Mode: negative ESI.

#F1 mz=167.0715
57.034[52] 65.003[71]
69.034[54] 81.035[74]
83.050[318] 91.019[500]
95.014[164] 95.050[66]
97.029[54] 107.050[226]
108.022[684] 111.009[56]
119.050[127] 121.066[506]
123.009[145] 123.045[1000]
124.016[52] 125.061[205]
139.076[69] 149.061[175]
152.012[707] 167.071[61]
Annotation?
Ion formula C9H11O3-; adduct and structure open. Energy setting: 27.5.
Annotated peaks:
m/z 57.034 C3H5O-
m/z 65.003 C4HO-
m/z 69.034 C4H5O-
m/z 81.035 C5H5O-
m/z 83.050 C5H7O-
m/z 95.014 C5H3O2-
m/z 95.050 C6H7O-
m/z 97.029 C5H5O2-
m/z 107.050 C7H7O-
m/z 108.022 C6H4O2-•
m/z 111.009 C5H3O3-
m/z 119.050 C8H7O-
m/z 121.066 C8H9O-
m/z 123.045 C7H7O2-
m/z 125.061 C7H9O2-
m/z 139.076 C8H11O2-
m/z 149.061 C9H9O2-
m/z 167.071 precursor

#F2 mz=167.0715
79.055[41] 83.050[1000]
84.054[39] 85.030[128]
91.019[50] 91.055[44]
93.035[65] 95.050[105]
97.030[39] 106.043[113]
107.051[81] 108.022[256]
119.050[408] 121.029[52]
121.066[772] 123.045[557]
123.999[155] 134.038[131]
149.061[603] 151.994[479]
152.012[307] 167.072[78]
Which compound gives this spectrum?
Ion formula C9H11O3-; adduct and structure open. Energy setting: 27.5.
Annotated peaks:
m/z 79.055 C6H7-
m/z 83.050 C5H7O-
m/z 85.030 C4H5O2-
m/z 91.055 C7H7-
m/z 93.035 C6H5O-
m/z 95.050 C6H7O-
m/z 106.043 C7H6O-•
m/z 107.051 C7H7O-
m/z 108.022 C6H4O2-•
m/z 119.050 C8H7O-
m/z 121.029 C7H5O2-
m/z 121.066 C8H9O-
m/z 123.045 C7H7O2-
m/z 134.038 C8H6O2-•
m/z 149.061 C9H9O2-
m/z 167.072 precursor

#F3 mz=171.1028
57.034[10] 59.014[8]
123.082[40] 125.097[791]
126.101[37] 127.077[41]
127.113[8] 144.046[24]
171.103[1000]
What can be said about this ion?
Ion formula C9H15O3-; adduct and structure open. Energy setting: 27.5.
Annotated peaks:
m/z 123.082 C8H11O-
m/z 125.097 C8H13O-
m/z 127.077 C7H11O2-
m/z 171.103 precursor

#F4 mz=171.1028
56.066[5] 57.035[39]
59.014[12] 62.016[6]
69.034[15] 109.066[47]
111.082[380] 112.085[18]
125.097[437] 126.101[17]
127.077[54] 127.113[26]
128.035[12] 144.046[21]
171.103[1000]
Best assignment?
Ion formula C9H15O3-; adduct and structure open. Energy setting: 27.5.
Annotated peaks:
m/z 57.035 C3H5O-
m/z 109.066 C7H9O-
m/z 111.082 C7H11O-
m/z 125.097 C8H13O-
m/z 127.077 C7H11O2-
m/z 127.113 C8H15O-
m/z 171.103 precursor

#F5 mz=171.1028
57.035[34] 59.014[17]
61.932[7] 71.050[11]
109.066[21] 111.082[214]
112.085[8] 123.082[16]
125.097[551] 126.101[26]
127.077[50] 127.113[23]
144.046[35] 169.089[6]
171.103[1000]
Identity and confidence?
Ion formula C9H15O3-; adduct and structure open. Energy setting: 27.5.
Annotated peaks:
m/z 57.035 C3H5O-
m/z 111.082 C7H11O-
m/z 125.097 C8H13O-
m/z 127.077 C7H11O2-
m/z 127.113 C8H15O-
m/z 171.103 precursor

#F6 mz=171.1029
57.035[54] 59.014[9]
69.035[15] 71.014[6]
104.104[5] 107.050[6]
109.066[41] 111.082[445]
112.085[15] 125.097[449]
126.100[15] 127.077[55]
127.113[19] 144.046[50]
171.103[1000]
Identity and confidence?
Ion formula C9H15O3-; adduct and structure open. Energy setting: 27.5.
Annotated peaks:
m/z 57.035 C3H5O-
m/z 109.066 C7H9O-
m/z 111.082 C7H11O-
m/z 125.097 C8H13O-
m/z 127.077 C7H11O2-
m/z 127.113 C8H15O-
m/z 171.103 precursor

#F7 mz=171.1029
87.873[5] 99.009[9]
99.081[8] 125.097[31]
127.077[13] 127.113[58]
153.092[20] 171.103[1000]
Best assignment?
Ion formula C9H15O3-; adduct and structure open. Energy setting: 27.5.
Annotated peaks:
m/z 99.009 C4H3O3-
m/z 99.081 C6H11O-
m/z 125.097 C8H13O-
m/z 127.077 C7H11O2-
m/z 127.113 C8H15O-
m/z 153.092 C9H13O2-
m/z 171.103 precursor

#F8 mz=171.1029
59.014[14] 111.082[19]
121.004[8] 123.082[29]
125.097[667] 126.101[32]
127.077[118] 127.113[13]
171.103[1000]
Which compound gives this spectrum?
Ion formula C9H15O3-; adduct and structure open. Energy setting: 27.5.
Annotated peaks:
m/z 123.082 C8H11O-
m/z 125.097 C8H13O-
m/z 127.077 C7H11O2-
m/z 171.103 precursor

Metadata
Organism listed for the study: Leonurus japonicus
Instrument: Q Exactive
Study: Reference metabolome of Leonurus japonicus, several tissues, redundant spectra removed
